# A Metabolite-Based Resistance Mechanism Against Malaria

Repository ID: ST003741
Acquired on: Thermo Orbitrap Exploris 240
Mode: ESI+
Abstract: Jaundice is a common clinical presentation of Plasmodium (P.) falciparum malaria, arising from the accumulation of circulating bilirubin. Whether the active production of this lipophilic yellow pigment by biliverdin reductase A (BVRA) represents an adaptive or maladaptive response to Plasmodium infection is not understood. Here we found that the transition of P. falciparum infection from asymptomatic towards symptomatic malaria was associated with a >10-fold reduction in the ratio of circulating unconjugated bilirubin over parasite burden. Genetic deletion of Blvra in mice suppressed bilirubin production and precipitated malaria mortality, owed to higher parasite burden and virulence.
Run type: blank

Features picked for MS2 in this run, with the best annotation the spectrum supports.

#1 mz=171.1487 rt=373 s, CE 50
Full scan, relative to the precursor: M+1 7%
Large [>50%]: 46.065 [C2H8N+]	72.045 [C3H6NO+]	89.071 [C3H9N2O+]	55.054 [C4H7+]. Medium [10-50%]: 171.149 [C9H19N2O+ precursor].
Annotation?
Likely formula C9H18N2O ([M+H]+, ion C9H19N2O+). Likely class: Organic carbonic acids and derivatives. Estimated probability 0.99.
Chance of each structure for C9H18N2O [M+H]+: 3-Cyclohexyl-1,1-dimethylurea, CN(C)C(=O)NC1CCCCC1: 0.31; not listed: 0.69

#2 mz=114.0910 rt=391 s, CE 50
Large [>50%]: 44.049 [C2H6N+]. Medium [10-50%]: 72.081 [C4H10N+]	114.091 [C6H12NO+ precursor]	72.972.
What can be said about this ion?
Ion formula C6H12NO+; adduct and structure open. Estimated probability 0.95.
Chance of each structure for C6H11NO [M+H]+: 1-(2,3-dimethylaziridin-1-yl)ethanone, CC(=O)N1C(C)C1C: 0.09; 1-(2,2-dimethylaziridin-1-yl)ethanone, CC(=O)N1CC1(C)C: 0.05; N-acetylpyrrolidine, CC(=O)N1CCCC1: 0.04; not listed: 0.82

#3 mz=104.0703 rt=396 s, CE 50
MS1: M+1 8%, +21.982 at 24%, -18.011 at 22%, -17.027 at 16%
Large [>50%]: 58.065 [C3H8N+]. Medium [10-50%]: 66.986	52.935.
Best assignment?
Ion formula C4H10NO2+; adduct and structure open. Likely class: Carboxylic acids and derivatives. Estimated probability 0.91.
Chance of each structure for C4H9NO2 [M+H]+: Dimethylglycine, CN(C)CC(=O)O: 0.26; N-Ethylglycine, CCNCC(=O)O: 0.05; not listed: 0.69

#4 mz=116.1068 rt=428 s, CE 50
Large [>50%]: 70.065 [C4H8N+]. Medium [10-50%]: 72.081 [C4H10N+]. Small [<10%]: 48.050.
What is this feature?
Ion formula C6H14NO+; adduct and structure open. Estimated probability 1.00.

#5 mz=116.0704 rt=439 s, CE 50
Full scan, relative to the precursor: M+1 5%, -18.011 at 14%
Large [>50%]: 70.065 [C4H8N+ pyrrolinium (proline/pyrrolidine immonium)]. Medium [10-50%]: 116.071 [C5H10NO2+ precursor]	72.081 [C4H10N+]	73.084	75.016	98.096. Small [<10%]: 69.027.
Identity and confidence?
Best structure, with high confidence: Proline, O=C(O)C1CCCN1 (C5H9NO2, [M+H]+). Likely class: Carboxylic acids and derivatives. Estimated probability 0.93.
Chance of each structure for C5H9NO2 [M+H]+: Proline, O=C(O)C1CCCN1: 0.93; not listed: 0.07

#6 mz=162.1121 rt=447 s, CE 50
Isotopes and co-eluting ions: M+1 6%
Large [>50%]: 162.112 [C7H16NO3+ precursor]. Medium [10-50%]: 60.081 [C3H10N+]	103.039 [C4H7O3+]	85.029 [C4H5O2+]	43.018 [C2H3O+]	102.091 [C5H12NO+]. Small [<10%]: 160.183	40.965	115.954.
Which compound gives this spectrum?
Ion formula C7H16NO3+; adduct and structure open. Likely class: Organonitrogen compounds. Estimated probability 1.00.

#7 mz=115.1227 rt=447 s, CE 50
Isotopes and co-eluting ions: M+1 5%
Large [>50%]: 72.081 [C4H10N+]. Medium [10-50%]: 55.054 [C4H7+]. Small [<10%]: 70.065 [C4H8N+]	87.092 [C4H11N2+]	115.123 [C6H15N2+ precursor]	98.097 [C6H12N+]	43.913.
Which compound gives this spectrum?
Likely formula C6H14N2 ([M+H]+, ion C6H15N2+). Estimated probability 0.74.
Chance of each structure for C6H14N2 [M+H]+: 2,4,5-trimethylimidazolidine, CC1NC(C)C(C)N1: 0.05; 2-methyl-1,3-diazepane, CC1NCCCCN1: 0.04; N'-ethenylbutane-1,4-diamine, C=CNCCCCN: 0.04; 2-(aziridin-1-yl)-2-methylpropan-1-amine, CC(C)(CN)N1CC1: 0.03; not listed: 0.84

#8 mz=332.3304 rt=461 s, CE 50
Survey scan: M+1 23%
Large [>50%]: 91.054 [C7H7+]	332.331 [C23H42N+ precursor]. Medium [10-50%]: 58.065 [C3H8N+]	240.268 [C16H34N+].
Annotation?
Ion formula C23H42N+; adduct and structure open. Estimated probability 1.00.

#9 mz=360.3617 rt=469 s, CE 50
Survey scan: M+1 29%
Large [>50%]: 91.055 [C7H7+]	360.362 [C25H46N+ precursor]	58.065 [C3H8N+]	163.989	173.142.
Which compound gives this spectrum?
Ion formula C25H46N+; adduct and structure open. Likely class: Benzene and substituted derivatives. Estimated probability 0.97.

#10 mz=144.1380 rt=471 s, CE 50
Large [>50%]: 72.081 [C4H10N+]. Medium [10-50%]: 52.020	95.106	94.857.
Best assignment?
Ion formula C8H18NO+; adduct and structure open. Estimated probability 0.99.

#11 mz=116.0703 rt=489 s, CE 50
Large [>50%]: 70.065 [C4H8N+ pyrrolinium (proline/pyrrolidine immonium)]. Medium [10-50%]: 72.081 [C4H10N+]	116.070 [C5H10NO2+ precursor]	73.084	102.914. Small [<10%]: 50.008.
What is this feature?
Best structure, with high confidence: Proline, O=C(O)C1CCCN1 (C5H9NO2, [M+H]+). Likely class: Carboxylic acids and derivatives. Estimated probability 0.94.
Chance of each structure for C5H9NO2 [M+H]+: Proline, O=C(O)C1CCCN1: 0.94; not listed: 0.06

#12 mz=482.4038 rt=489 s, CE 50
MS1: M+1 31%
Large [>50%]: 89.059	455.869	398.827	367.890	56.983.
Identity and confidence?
Unassigned.

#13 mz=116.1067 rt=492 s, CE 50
Large [>50%]: 70.065 [C4H8N+]. Medium [10-50%]: 72.081 [C4H10N+]	44.050 [C2H6N+]	116.107 [C6H14NO+ precursor]. Small [<10%]: 100.088	87.953.
What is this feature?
Ion formula C6H14NO+; adduct and structure open. Estimated probability 1.00.

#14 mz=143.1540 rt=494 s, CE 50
Large [>50%]: 100.112 [C6H14N+]	72.081 [C4H10N+]. Medium [10-50%]: 116.074	44.004	46.011.
Annotation?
Ion formula C8H19N2+; adduct and structure open. Estimated probability 0.99.

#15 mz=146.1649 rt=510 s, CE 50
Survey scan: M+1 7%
Large [>50%]: 72.081 [C4H10N+ (*CCCCN)]. Medium [10-50%]: 112.112	84.081. Small [<10%]: 58.065 [C3H8N+]	129.139 [C7H17N2+]	146.166 [C7H20N3+ precursor].
Best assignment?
C7H19N3, seen as [M+H]+. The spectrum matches spermidine, NCCCCNCCCN (MSI level 2).

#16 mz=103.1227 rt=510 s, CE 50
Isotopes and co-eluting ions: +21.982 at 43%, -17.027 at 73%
Large [>50%]: 86.096 [C5H12N+]	58.065 [C3H8N+]. Medium [10-50%]: 103.123 [C5H15N2+ precursor]	78.938.
Which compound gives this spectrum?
Likely formula C5H14N2 ([M+H]+, ion C5H15N2+). Likely class: Organonitrogen compounds. Estimated probability 0.93.
Chance of each structure for C5H14N2 [M+H]+: Dimethylaminopropylamine, CN(C)CCCN: 0.25; 2-methylbutane-1,1-diamine, CCC(C)C(N)N: 0.12; N-Isopropylethylenediamine, CC(C)NCCN: 0.11; not listed: 0.52

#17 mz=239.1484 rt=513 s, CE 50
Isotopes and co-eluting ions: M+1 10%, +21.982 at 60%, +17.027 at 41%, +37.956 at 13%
Large [>50%]: 89.060 [C4H9O2+]. Medium [10-50%]: 88.007	96.116	156.204.
Identity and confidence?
Ion formula C10H23O6+; adduct and structure open. Estimated probability 0.93.
Chance of each structure for C10H22O6 [M+H]+: pentaethylene glycol, OCCOCCOCCOCCOCCO: 0.30; not listed: 0.70

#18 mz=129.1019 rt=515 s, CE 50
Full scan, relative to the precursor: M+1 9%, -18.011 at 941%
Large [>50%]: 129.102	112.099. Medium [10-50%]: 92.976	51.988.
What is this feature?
Ion formula C6H13N2O+; adduct and structure open. Estimated probability 0.97.

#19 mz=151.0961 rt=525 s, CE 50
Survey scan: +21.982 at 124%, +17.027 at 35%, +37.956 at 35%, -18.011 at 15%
Large [>50%]: 45.034 [C2H5O+]. Medium [10-50%]: 143.072	40.967	138.816.
Identity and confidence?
Ion formula C6H15O4+; adduct and structure open. Estimated probability 1.00.
Chance of each structure for C6H14O4 [M+H]+: Triethylene glycol, OCCOCCOCCO: 0.25; 2,4-dimethoxybutane-1,3-diol, COCC(O)C(CO)OC: 0.04; not listed: 0.71

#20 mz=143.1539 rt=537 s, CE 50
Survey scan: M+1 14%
Large [>50%]: 100.112 [C6H14N+]. Medium [10-50%]: 72.081 [C4H10N+]	44.050 [C2H6N+]	126.144.
Which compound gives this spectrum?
Ion formula C8H19N2+; adduct and structure open. Estimated probability 0.98.

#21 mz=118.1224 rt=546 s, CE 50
Large [>50%]: 59.073	72.081 [C4H10N+]	58.065 [C3H8N+]. Medium [10-50%]: 118.122 [C6H16NO+ precursor]	55.054 [C4H7+]. Small [<10%]: 90.926	54.984	45.902.
Which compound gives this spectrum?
Ion formula C6H16NO+; adduct and structure open. Likely class: Organonitrogen compounds. Estimated probability 1.00.
Chance of each structure for C6H16NO [M]+: 2-methylcholine, CC(O)C[N+](C)(C)C: 0.10; not listed: 0.90

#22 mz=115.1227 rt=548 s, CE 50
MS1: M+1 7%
Large [>50%]: 72.081 [C4H10N+]. Medium [10-50%]: 55.054 [C4H7+]. Small [<10%]: 115.123 [C6H15N2+ precursor]	70.065 [C4H8N+]	44.049	98.096	87.092.
What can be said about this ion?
Likely formula C6H14N2 ([M+H]+, ion C6H15N2+). Estimated probability 0.74.
Chance of each structure for C6H14N2 [M+H]+: 2,4,5-trimethylimidazolidine, CC1NC(C)C(C)N1: 0.05; 2-methyl-1,3-diazepane, CC1NCCCCN1: 0.04; N'-ethenylbutane-1,4-diamine, C=CNCCCCN: 0.04; 2-(aziridin-1-yl)-2-methylpropan-1-amine, CC(C)(CN)N1CC1: 0.03; not listed: 0.84

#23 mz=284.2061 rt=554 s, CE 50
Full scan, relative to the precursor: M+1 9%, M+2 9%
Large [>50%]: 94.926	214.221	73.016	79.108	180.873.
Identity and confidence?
Not annotated.

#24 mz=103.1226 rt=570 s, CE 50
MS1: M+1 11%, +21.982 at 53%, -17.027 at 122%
Large [>50%]: 86.096 [C5H12N+]	58.065 [C3H8N+]. Medium [10-50%]: 103.123 [C5H15N2+ precursor].
Best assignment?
Likely formula C5H14N2 ([M+H]+, ion C5H15N2+). Likely class: Organonitrogen compounds. Estimated probability 0.99.
Chance of each structure for C5H14N2 [M+H]+: Dimethylaminopropylamine, CN(C)CCCN: 0.33; N'-ethylpropane-1,3-diamine, CCNCCCN: 0.04; not listed: 0.63

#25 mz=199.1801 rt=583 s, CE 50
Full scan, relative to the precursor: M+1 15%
Large [>50%]: 74.096 [C4H12N+]. Medium [10-50%]: 100.076 [C5H10NO+]	83.085 [C6H11+]	98.094.
Identity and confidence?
Likely formula C11H22N2O ([M+H]+, ion C11H23N2O+). Likely class: Organic carbonic acids and derivatives. Estimated probability 0.94.
Chance of each structure for C11H22N2O [M+H]+: 3-cyclohexyl-1,1-diethylurea, CCN(CC)C(=O)NC1CCCCC1: 0.20; not listed: 0.80

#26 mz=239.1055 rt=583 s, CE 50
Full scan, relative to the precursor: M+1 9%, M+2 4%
Large [>50%]: 239.106 [C8H19N2O4S+ precursor]. Medium [10-50%]: 131.118 [C6H15N2O+]	88.076 [C4H10NO+]	70.065 [C4H8N+]. Small [<10%]: 152.037 [C4H10NO3S+]	112.100	84.081 [C5H10N+]	128.094	99.092 [C5H11N2+]	97.076 [C5H9N2+]	89.059	143.118 [C7H15N2O+]	192.056	164.037 [C5H10NO3S+].
Best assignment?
Neutral formula C8H18N2O4S ([M+H]+); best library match 4-(2-Hydroxyethyl)-1-piperazineethanesulfonic acid, SMILES O=S(=O)([O-])CCN1CC[NH+](CCO)CC1. Compound class: Diazinanes.

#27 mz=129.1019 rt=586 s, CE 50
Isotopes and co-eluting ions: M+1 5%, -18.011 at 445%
Large [>50%]: 129.102 [C6H13N2O+ precursor]	112.099. Small [<10%]: 67.035	101.108 [C5H13N2+]	40.906.
Best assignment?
Ion formula C6H13N2O+; adduct and structure open. Estimated probability 0.96.

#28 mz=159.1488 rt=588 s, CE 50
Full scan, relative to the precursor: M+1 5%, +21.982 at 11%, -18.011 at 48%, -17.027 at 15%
Large [>50%]: 72.081 [C4H10N+]	44.050 [C2H6N+]. Medium [10-50%]: 131.118 [C6H15N2O+]	138.865.
Annotation?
Ion formula C8H19N2O+; adduct and structure open. Estimated probability 0.99.

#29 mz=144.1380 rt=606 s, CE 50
Large [>50%]: 72.081 [C4H10N+]. Medium [10-50%]: 46.034	84.052	59.026.
Identity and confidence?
Ion formula C8H18NO+; adduct and structure open. Estimated probability 0.99.

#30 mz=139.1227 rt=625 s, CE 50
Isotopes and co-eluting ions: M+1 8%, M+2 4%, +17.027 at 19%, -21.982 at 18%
Large [>50%]: 139.123 [C8H15N2+ precursor]. Small [<10%]: 111.091 [C6H11N2+]	92.110	98.097 [C6H12N+]	70.065 [C4H8N+]	121.040	97.076 [C5H9N2+]	119.018	125.913	91.900.
What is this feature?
Ion formula C8H15N2+; adduct and structure open. Estimated probability 0.99.

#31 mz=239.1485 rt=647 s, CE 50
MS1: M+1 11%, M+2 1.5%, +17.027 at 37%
Large [>50%]: 89.059 [C4H9O2+]. Medium [10-50%]: 150.169	97.991	113.124.
What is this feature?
Ion formula C10H23O6+; adduct and structure open. Estimated probability 0.94.
Chance of each structure for C10H22O6 [M+H]+: pentaethylene glycol, OCCOCCOCCOCCOCCO: 0.30; not listed: 0.70

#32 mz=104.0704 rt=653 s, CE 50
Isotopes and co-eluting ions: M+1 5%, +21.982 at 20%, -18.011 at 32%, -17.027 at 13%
Large [>50%]: 58.065 [C3H8N+]	104.070 [C4H10NO2+ precursor]. Medium [10-50%]: 44.049 [C2H6N+]	40.966.
Identity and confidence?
Ion formula C4H10NO2+; adduct and structure open. Estimated probability 1.00.
Chance of each structure for C4H9NO2 [M+H]+: Dimethylglycine, CN(C)CC(=O)O: 0.26; N-Ethylglycine, CCNCC(=O)O: 0.05; 3-amino-1-hydroxybutan-2-one, CC(N)C(=O)CO: 0.04; not listed: 0.65

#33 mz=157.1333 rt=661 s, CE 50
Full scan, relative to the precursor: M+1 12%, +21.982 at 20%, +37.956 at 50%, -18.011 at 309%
Large [>50%]: 114.092 [C6H12NO+]	77.077	113.108 [C6H13N2+]	44.049 [C2H6N+]	70.931.
Which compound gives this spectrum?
Ion formula C8H17N2O+; adduct and structure open. Estimated probability 0.94.
